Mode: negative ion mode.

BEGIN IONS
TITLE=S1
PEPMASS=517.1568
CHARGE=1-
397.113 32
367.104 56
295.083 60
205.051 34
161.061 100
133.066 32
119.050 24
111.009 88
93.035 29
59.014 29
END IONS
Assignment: Ion formula C22H29O14-; adduct and structure open. Estimated probability 0.99. Energy setting: 27.5.
Peak assignments: 397.113: C18H21O10-; 367.104: C17H19O9-; 295.083: C14H15O7-; 205.051: C11H9O4-; 161.061: C10H9O2-; 133.066: C9H9O-; 119.050: C8H7O-; 111.009: C5H3O3-; 93.035: C6H5O-; 59.014: C2H3O2-

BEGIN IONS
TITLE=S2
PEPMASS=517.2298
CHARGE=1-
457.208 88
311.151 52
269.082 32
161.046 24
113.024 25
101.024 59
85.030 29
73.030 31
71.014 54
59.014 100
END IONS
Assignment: Likely formula C22H34O10 ([M+CH3COO]-, ion C24H37O12-). Estimated probability 0.80. Energy setting: 27.5.
Peak assignments: 457.208: C22H33O10- loss of C2H4O2; 311.151: C16H23O6-; 269.082: C16H13O4-; 161.046: C6H9O5-; 113.024: C5H5O3-; 101.024: C4H5O3-; 85.030: C4H5O2-; 73.030: C3H5O2-; 71.014: C3H3O2-; 59.014: C2H3O2-
Structure candidates for C22H34O10 [M+CH3COO]-, most likely first: CC(CCc1ccccc1)OC1OC(COC2OC(C)C(O)C(O)C2O)C(O)C(O)C1O (in silico) (9%); CC(C)c1ccc(COC2OC(COC3OC(C)C(O)C(O)C3O)C(O)C(O)C2O)cc1 (5%); none of these (86%)

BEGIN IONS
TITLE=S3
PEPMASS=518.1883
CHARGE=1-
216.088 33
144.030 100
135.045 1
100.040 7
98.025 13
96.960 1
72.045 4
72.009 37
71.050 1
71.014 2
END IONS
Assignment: The ion is best explained as C22H32NO13-. Energy setting: 27.5.
Peak assignments: 216.088: C9H14NO5-; 144.030: C5H6NO4-; 100.040: C4H6NO2-; 98.025: C4H4NO2-; 72.009: C2H2NO2-

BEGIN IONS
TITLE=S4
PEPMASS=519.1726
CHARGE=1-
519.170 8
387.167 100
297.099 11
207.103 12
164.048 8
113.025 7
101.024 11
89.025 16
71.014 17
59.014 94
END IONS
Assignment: Likely formula C22H32O14 ([M-H]-, ion C22H31O14-). Estimated probability 0.92. Energy setting: 27.5.
Peak assignments: 519.170: C22H31O14- precursor; 387.167: C18H27O9-; 297.099: C14H17O7-; 207.103: C12H15O3-; 113.025: C5H5O3-; 101.024: C4H5O3-; 89.025: C3H5O3-; 71.014: C3H3O2-; 59.014: C2H3O2-

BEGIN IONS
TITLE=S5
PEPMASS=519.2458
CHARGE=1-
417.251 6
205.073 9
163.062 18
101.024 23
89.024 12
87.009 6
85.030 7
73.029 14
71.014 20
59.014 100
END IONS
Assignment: Ion formula C24H39O12-; adduct and structure open. Estimated probability 1.00. Energy setting: 27.5.
Peak assignments: 417.251: C21H37O8-; 205.073: C8H13O6-; 163.062: C6H11O5-; 101.024: C4H5O3-; 89.024: C3H5O3-; 87.009: C3H3O3-; 85.030: C4H5O2-; 73.029: C3H5O2-; 71.014: C3H3O2-; 59.014: C2H3O2-

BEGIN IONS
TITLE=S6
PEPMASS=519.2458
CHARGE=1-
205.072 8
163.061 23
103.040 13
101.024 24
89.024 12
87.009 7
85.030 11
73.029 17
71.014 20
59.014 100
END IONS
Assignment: Ion formula C24H39O12-; adduct and structure open. Estimated probability 1.00. Energy setting: 27.5.
Peak assignments: 205.072: C8H13O6-; 163.061: C6H11O5-; 103.040: C4H7O3-; 101.024: C4H5O3-; 89.024: C3H5O3-; 87.009: C3H3O3-; 85.030: C4H5O2-; 73.029: C3H5O2-; 71.014: C3H3O2-; 59.014: C2H3O2-

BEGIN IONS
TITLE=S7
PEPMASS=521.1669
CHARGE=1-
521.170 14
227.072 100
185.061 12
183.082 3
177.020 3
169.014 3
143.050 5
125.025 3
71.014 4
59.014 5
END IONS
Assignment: Likely formula C25H30O12 ([M-H]-, ion C25H29O12-). Likely class: Stilbenes. Estimated probability 0.99. Energy setting: 27.5.
Peak assignments: 521.170: C25H29O12- precursor; 227.072: C14H11O3-; 185.061: C12H9O2-; 143.050: C10H7O-; 71.014: C3H3O2-; 59.014: C2H3O2-
Structure candidates for C25H30O12 [M-H]-, most likely first: OCC1OC(Oc2cc(O)cc(C=Cc3ccc(O)cc3)c2)C(OC2OCC(O)C(O)C2O)C(O)C1O (in silico) (12%); Lysidiside m, OCC1OC(OC2C(Oc3cc(O)cc(C=Cc4ccc(O)cc4)c3)OCC(O)C2O)C(O)C(O)C1O (7%); OCC1OC(Oc2cc(O)cc(C=Cc3ccc(O)cc3)c2)C(OC2OCC(O)(CO)C2O)C(O)C1O (in silico) (7%); Lysidiside l, Oc1ccc(C=Cc2cc(O)cc(OC3OC(COC4OCC(O)C(O)C4O)C(O)C(O)C3O)c2)cc1 (5%); none of these (69%)

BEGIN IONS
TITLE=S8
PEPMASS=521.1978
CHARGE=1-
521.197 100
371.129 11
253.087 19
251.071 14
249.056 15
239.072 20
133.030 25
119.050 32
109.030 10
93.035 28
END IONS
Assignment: Likely formula C33H30O6 ([M-H]-, ion C33H29O6-). Estimated probability 0.98. Energy setting: 27.5.
Peak assignments: 521.197: C33H29O6- precursor; 371.129: C24H19O4-; 253.087: C16H13O3-; 251.071: C16H11O3-; 249.056: C16H9O3-; 239.072: C15H11O3-; 133.030: C8H5O2-; 119.050: C8H7O-; 109.030: C6H5O2-; 93.035: C6H5O-

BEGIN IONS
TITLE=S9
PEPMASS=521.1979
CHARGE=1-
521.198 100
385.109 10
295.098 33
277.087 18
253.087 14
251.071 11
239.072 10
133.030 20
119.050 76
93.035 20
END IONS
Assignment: Likely formula C33H30O6 ([M-H]-, ion C33H29O6-). Estimated probability 0.98. Energy setting: 27.5.
Peak assignments: 521.198: C33H29O6- precursor; 385.109: C24H17O5-; 295.098: C18H15O4-; 277.087: C18H13O3-; 253.087: C16H13O3-; 251.071: C16H11O3-; 239.072: C15H11O3-; 133.030: C8H5O2-; 119.050: C8H7O-; 93.035: C6H5O-

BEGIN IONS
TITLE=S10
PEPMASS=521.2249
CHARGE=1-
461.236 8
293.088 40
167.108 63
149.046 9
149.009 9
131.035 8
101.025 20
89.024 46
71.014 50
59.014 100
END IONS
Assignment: Ion formula C23H37O13-; adduct and structure open. Estimated probability 0.99. Energy setting: 27.5.
Peak assignments: 293.088: C11H17O9-; 167.108: C10H15O2-; 149.046: C5H9O5-; 149.009: C4H5O6-; 131.035: C5H7O4-; 101.025: C4H5O3-; 89.024: C3H5O3-; 71.014: C3H3O2-; 59.014: C2H3O2-
Structure candidates for C21H34O11 [M+CH3COO]-, most likely first: CC(C)=CCCC(C)=CC(=O)OC1OC(COC2OCC(O)C(O)C2O)C(O)C(O)C1O (11%); none of these (89%)

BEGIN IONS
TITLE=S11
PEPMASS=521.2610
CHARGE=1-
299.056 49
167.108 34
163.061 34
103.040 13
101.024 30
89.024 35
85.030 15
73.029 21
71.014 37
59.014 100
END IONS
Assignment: Ion formula C24H41O12-; adduct and structure open. Estimated probability 1.00. Energy setting: 27.5.
Peak assignments: 167.108: C10H15O2-; 163.061: C6H11O5-; 103.040: C4H7O3-; 101.024: C4H5O3-; 89.024: C3H5O3-; 85.030: C4H5O2-; 73.029: C3H5O2-; 71.014: C3H3O2-; 59.014: C2H3O2-

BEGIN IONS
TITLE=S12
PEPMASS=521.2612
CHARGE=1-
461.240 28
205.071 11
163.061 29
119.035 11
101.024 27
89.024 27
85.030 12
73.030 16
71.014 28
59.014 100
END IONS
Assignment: Level 3: related to the [M+CH3COO]- ion of a known compound, CC(C)=CCCC(C)=CCOC1OC(COC2OCC(O)(CO)C2O)C(O)C(O)C1O, with +CH2 (+14.0157 Da). Likely C22H38O10, observed as [M+CH3COO]-. Probably one more CH2 (methylated form or homolog); the site is not known. The link is tentative. Energy setting: 27.5.
Peak assignments: 461.240: C22H37O10- loss of C2H4O2; 205.071: C8H13O6-; 163.061: C6H11O5-; 119.035: C4H7O4-; 101.024: C4H5O3-; 89.024: C3H5O3-; 85.030: C4H5O2-; 73.030: C3H5O2-; 71.014: C3H3O2-; 59.014: C2H3O2-

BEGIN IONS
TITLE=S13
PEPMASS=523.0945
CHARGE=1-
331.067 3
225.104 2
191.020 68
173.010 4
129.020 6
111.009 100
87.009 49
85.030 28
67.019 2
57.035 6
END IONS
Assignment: Likely formula C19H24O17 ([M-H]-, ion C19H23O17-). Estimated probability 0.98. Energy setting: 27.5.
Peak assignments: 191.020: C6H7O7-; 129.020: C5H5O4-; 111.009: C5H3O3-; 87.009: C3H3O3-; 85.030: C4H5O2-; 57.035: C3H5O-

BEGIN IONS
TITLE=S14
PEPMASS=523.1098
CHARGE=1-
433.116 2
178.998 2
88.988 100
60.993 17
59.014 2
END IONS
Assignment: Level 4: C23H24O14 | [M-H]-. Energy setting: 27.5.
Peak assignments: 88.988: C2HO4-; 60.993: CHO3-

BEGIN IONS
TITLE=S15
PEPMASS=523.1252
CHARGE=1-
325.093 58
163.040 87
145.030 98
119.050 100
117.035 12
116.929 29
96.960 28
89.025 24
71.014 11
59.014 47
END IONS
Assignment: Likely formula C21H28O13 ([M+Cl]-, ion C21H28ClO13-). Estimated probability 0.96. Energy setting: 27.5.
Peak assignments: 325.093: C15H17O8-; 163.040: C9H7O3-; 145.030: C9H5O2-; 119.050: C8H7O-; 117.035: C8H5O-; 89.025: C3H5O3-; 71.014: C3H3O2-; 59.014: C2H3O2-

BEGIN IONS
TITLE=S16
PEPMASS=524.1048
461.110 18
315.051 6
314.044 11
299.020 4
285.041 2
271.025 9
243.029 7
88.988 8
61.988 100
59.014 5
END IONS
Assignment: No annotation. Energy setting: 27.5.

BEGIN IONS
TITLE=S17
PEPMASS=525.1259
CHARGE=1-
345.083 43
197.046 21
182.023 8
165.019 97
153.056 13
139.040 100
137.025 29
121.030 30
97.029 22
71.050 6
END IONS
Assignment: Likely formula C23H26O14 ([M-H]-, ion C23H25O14-). Estimated probability 0.98. Energy setting: 27.5.
Peak assignments: 345.083: C14H17O10-; 197.046: C9H9O5-; 165.019: C8H5O4-; 153.056: C8H9O3-; 139.040: C7H7O3-; 137.025: C7H5O3-; 121.030: C7H5O2-; 97.029: C5H5O2-; 71.050: C4H7O-

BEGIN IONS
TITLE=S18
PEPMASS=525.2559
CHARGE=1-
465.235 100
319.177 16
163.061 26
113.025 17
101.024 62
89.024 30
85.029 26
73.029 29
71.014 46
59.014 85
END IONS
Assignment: Ion formula C23H41O13-; adduct and structure open. Estimated probability 1.00. Energy setting: 27.5.
Peak assignments: 465.235: C21H37O11- loss of C2H4O2; 319.177: C15H27O7-; 163.061: C6H11O5-; 113.025: C5H5O3-; 101.024: C4H5O3-; 89.024: C3H5O3-; 85.029: C4H5O2-; 73.029: C3H5O2-; 71.014: C3H3O2-; 59.014: C2H3O2-

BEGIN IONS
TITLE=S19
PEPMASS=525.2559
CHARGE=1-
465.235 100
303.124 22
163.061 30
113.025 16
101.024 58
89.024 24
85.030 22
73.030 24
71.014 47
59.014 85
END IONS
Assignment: Ion formula C23H41O13-; adduct and structure open. Estimated probability 1.00. Energy setting: 27.5.
Peak assignments: 465.235: C21H37O11- loss of C2H4O2; 163.061: C6H11O5-; 113.025: C5H5O3-; 101.024: C4H5O3-; 89.024: C3H5O3-; 85.030: C4H5O2-; 73.030: C3H5O2-; 71.014: C3H3O2-; 59.014: C2H3O2-

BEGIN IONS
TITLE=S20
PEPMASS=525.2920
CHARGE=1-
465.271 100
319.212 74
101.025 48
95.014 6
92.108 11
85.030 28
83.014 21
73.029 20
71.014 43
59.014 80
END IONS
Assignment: Ion formula C24H45O12-; adduct and structure open. Likely class: Fatty Acyls. Estimated probability 1.00. Energy setting: 27.5.
Peak assignments: 465.271: C22H41O10- loss of C2H4O2; 319.212: C16H31O6-; 101.025: C4H5O3-; 95.014: C5H3O2-; 85.030: C4H5O2-; 83.014: C4H3O2-; 73.029: C3H5O2-; 71.014: C3H3O2-; 59.014: C2H3O2-

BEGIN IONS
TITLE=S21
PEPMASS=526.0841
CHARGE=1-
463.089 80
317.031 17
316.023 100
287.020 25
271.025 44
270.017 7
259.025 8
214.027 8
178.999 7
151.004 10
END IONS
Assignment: Formula only (level 4): C21H21NO15, [M-H]-. Energy setting: 27.5.
Peak assignments: 317.031: C15H9O8-; 316.023: C15H8O8-•; 259.025: C13H7O6-

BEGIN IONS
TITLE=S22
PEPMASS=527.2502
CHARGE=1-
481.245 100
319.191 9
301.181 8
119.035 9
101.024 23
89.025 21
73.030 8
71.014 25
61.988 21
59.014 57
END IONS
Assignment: Tentative composition C26H39O11-. Estimated probability 0.88. Energy setting: 27.5.
Peak assignments: 481.245: C25H37O9- loss of CH2O2; 319.191: C19H27O4-; 301.181: C19H25O3-; 119.035: C4H7O4-; 101.024: C4H5O3-; 89.025: C3H5O3-; 73.030: C3H5O2-; 71.014: C3H3O2-; 59.014: C2H3O2-

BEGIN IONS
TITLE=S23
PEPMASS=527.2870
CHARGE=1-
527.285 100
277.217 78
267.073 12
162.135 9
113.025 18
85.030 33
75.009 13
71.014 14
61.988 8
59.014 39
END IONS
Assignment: Ion formula C27H43O10-; adduct and structure open. Estimated probability 0.99. Energy setting: 27.5.
Peak assignments: 527.285: C27H43O10- precursor; 277.217: C18H29O2-; 267.073: C9H15O9-; 113.025: C5H5O3-; 85.030: C4H5O2-; 75.009: C2H3O3-; 71.014: C3H3O2-; 59.014: C2H3O2-

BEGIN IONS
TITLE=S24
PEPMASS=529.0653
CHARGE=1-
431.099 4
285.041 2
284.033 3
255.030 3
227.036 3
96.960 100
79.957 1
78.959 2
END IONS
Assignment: Ion C21H21O14S-; neutral C21H22O14S, RDBE 11; structure open. Energy setting: 27.5.
Peak assignments: 431.099: C21H19O10- loss of H2O4S; 96.960: HO4S-

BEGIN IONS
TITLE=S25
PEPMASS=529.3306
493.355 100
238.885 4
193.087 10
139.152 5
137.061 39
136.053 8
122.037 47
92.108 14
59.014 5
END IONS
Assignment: Unassigned. Energy setting: 27.5.

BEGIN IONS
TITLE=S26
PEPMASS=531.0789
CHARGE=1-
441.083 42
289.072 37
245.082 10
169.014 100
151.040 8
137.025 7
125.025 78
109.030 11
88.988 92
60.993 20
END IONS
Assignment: Likely formula C24H20O14 ([M-H]-, ion C24H19O14-). Estimated probability 0.96. Energy setting: 27.5.
Peak assignments: 441.083: C22H17O10- loss of C2H2O4; 289.072: C15H13O6-; 245.082: C14H13O4-; 169.014: C7H5O5-; 151.040: C8H7O3-; 137.025: C7H5O3-; 125.025: C6H5O3-; 109.030: C6H5O2-; 88.988: C2HO4-; 60.993: CHO3-

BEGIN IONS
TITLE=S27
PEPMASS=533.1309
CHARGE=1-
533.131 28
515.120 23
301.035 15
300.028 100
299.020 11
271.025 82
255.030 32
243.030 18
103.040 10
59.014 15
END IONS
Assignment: Likely formula C25H26O13 ([M-H]-, ion C25H25O13-). Likely class: Flavonoids. Estimated probability 0.99. Energy setting: 27.5.
Peak assignments: 533.131: C25H25O13- precursor; 515.120: C25H23O12- loss of H2O; 301.035: C15H9O7-; 300.028: C15H8O7-•; 243.030: C13H7O5-; 103.040: C4H7O3-; 59.014: C2H3O2-

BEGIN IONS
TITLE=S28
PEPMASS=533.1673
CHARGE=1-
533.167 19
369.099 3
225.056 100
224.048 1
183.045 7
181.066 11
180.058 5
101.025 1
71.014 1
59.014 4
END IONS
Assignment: Likely formula C26H30O12 ([M-H]-, ion C26H29O12-). Likely class: Organooxygen compounds. Estimated probability 0.99. Energy setting: 27.5.
Peak assignments: 533.167: C26H29O12- precursor; 225.056: C14H9O3-; 183.045: C12H7O2-; 181.066: C13H9O-
Structure candidates for C26H30O12 [M-H]-, most likely first: CC1OC(OC2C(Oc3ccc4c(c3)C(=O)c3c(O)cccc3C4)OC(CO)C(O)C2O)C(O)C(O)C1O (30%); none of these (70%)

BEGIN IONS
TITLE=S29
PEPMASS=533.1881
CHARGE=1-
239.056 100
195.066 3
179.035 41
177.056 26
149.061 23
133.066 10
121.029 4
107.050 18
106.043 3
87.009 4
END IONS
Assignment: Tentative composition C23H33O14-. Estimated probability 0.78. Energy setting: 27.5.
Peak assignments: 239.056: C11H11O6-; 179.035: C9H7O4-; 177.056: C10H9O3-; 149.061: C9H9O2-; 133.066: C9H9O-; 121.029: C7H5O2-; 107.050: C7H7O-; 87.009: C3H3O3-

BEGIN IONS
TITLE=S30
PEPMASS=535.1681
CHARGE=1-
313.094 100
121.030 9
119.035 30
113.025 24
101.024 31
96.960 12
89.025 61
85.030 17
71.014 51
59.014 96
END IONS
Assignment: Likely formula C20H28O13 ([M+CH3COO]-, ion C22H31O15-). Estimated probability 0.91. Energy setting: 27.5.
Peak assignments: 313.094: C14H17O8-; 121.030: C7H5O2-; 119.035: C4H7O4-; 113.025: C5H5O3-; 101.024: C4H5O3-; 89.025: C3H5O3-; 85.030: C4H5O2-; 71.014: C3H3O2-; 59.014: C2H3O2-
Structure candidates for C20H28O13 [M+CH3COO]-, most likely first: O=C(OC1OC(CO)C(O)C(O)C1O)C(OC1OC(CO)C(O)C(O)C1O)c1ccccc1 (in silico) (21%); Amygdalinic acid, O=C(O)C(OC1OC(COC2OC(CO)C(O)C(O)C2O)C(O)C(O)C1O)c1ccccc1 (4%); none of these (75%)

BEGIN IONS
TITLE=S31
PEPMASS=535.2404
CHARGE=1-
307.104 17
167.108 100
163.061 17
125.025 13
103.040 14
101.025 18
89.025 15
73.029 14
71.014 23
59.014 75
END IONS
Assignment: Ion formula C24H39O13-; adduct and structure open. Estimated probability 1.00. Energy setting: 27.5.
Peak assignments: 307.104: C12H19O9-; 167.108: C10H15O2-; 163.061: C6H11O5-; 125.025: C6H5O3-; 103.040: C4H7O3-; 101.025: C4H5O3-; 89.025: C3H5O3-; 73.029: C3H5O2-; 71.014: C3H3O2-; 59.014: C2H3O2-
Structure candidates for C22H36O11 [M+CH3COO]-, most likely first: CC(C)=CCCC(C)=CC(=O)OC1OC(COC2OC(C)C(O)C(O)C2O)C(O)C(O)C1O (19%); none of these (81%)

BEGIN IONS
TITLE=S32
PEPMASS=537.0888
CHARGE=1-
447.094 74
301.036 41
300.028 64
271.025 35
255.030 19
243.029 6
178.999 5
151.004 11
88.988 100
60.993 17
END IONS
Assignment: Tentative composition C23H21O15-. Likely class: Flavonoids. Estimated probability 0.79. Energy setting: 27.5.
Peak assignments: 447.094: C21H19O11- loss of C2H2O4; 301.036: C15H9O7-; 300.028: C15H8O7-•; 243.029: C13H7O5-; 88.988: C2HO4-; 60.993: CHO3-

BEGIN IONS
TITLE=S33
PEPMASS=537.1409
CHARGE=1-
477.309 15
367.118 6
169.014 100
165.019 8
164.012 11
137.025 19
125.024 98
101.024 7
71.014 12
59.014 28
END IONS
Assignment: Likely formula C28H26O11 ([M-H]-, ion C28H25O11-). Estimated probability 0.97. Energy setting: 27.5.
Peak assignments: 367.118: C21H19O6-; 169.014: C7H5O5-; 165.019: C8H5O4-; 137.025: C7H5O3-; 125.024: C6H5O3-; 101.024: C4H5O3-; 71.014: C3H3O2-; 59.014: C2H3O2-

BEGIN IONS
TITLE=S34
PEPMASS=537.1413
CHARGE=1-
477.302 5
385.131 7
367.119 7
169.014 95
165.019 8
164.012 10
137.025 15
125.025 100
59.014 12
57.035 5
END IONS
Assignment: Likely formula C28H26O11 ([M-H]-, ion C28H25O11-). Estimated probability 0.98. Energy setting: 27.5.
Peak assignments: 385.131: C21H21O7-; 367.119: C21H19O6-; 169.014: C7H5O5-; 165.019: C8H5O4-; 137.025: C7H5O3-; 125.025: C6H5O3-; 59.014: C2H3O2-; 57.035: C3H5O-

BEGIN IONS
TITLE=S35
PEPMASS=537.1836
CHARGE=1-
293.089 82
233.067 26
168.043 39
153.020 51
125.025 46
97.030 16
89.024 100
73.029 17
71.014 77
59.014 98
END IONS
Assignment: Likely formula C20H30O13 ([M+CH3COO]-, ion C22H33O15-). Likely class: Organooxygen compounds. Estimated probability 0.97. Energy setting: 27.5.
Peak assignments: 293.089: C11H17O9-; 233.067: C9H13O7-; 168.043: C8H8O4-•; 153.020: C7H5O4-; 125.025: C6H5O3-; 97.030: C5H5O2-; 89.024: C3H5O3-; 73.029: C3H5O2-; 71.014: C3H3O2-; 59.014: C2H3O2-
Structure candidates, most likely first: Kelampayoside A, COc1cc(OC2OC(COC3OCC(O)(CO)C3O)C(O)C(O)C2O)cc(OC)c1OC as [M+CH3COO]- (13%); COc1cc(COC2OC(COC3OCC(O)(CO)C3O)C(O)C(O)C2O)cc(OC)c1OC as [M+HCOO]- (3%); COc1cc(OC)c(OC2OC(COC3OCC(O)(CO)C3O)C(O)C(O)C2O)c(OC)c1 as [M+CH3COO]- (3%); none of these (81%)

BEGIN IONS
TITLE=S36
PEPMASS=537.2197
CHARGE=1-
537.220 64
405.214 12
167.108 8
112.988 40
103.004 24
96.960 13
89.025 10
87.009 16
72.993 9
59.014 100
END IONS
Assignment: Likely formula C23H38O14 ([M-H]-, ion C23H37O14-). Estimated probability 0.95. Energy setting: 27.5.
Peak assignments: 537.220: C23H37O14- precursor; 405.214: C19H33O9-; 167.108: C10H15O2-; 112.988: C4HO4-; 103.004: C3H3O4-; 89.025: C3H5O3-; 87.009: C3H3O3-; 72.993: C2HO3-; 59.014: C2H3O2-

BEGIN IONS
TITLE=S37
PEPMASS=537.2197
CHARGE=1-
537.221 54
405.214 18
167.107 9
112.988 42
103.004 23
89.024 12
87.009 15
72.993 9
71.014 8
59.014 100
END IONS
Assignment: Likely formula C23H38O14 ([M-H]-, ion C23H37O14-). Estimated probability 0.95. Energy setting: 27.5.
Peak assignments: 537.221: C23H37O14- precursor; 405.214: C19H33O9-; 167.107: C10H15O2-; 112.988: C4HO4-; 103.004: C3H3O4-; 89.024: C3H5O3-; 87.009: C3H3O3-; 72.993: C2HO3-; 71.014: C3H3O2-; 59.014: C2H3O2-

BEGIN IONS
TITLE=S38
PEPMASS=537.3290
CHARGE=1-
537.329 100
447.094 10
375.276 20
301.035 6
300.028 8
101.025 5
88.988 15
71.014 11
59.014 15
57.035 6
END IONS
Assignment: Likely formula C26H50O11 ([M-H]-, ion C26H49O11-). Estimated probability 0.90. Energy setting: 27.5.
Peak assignments: 537.329: C26H49O11- precursor; 375.276: C20H39O6-; 101.025: C4H5O3-; 88.988: C2HO4-; 71.014: C3H3O2-; 59.014: C2H3O2-; 57.035: C3H5O-

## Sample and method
Organism listed for the study: Cercis glabra
MS platform: Q Exactive
Data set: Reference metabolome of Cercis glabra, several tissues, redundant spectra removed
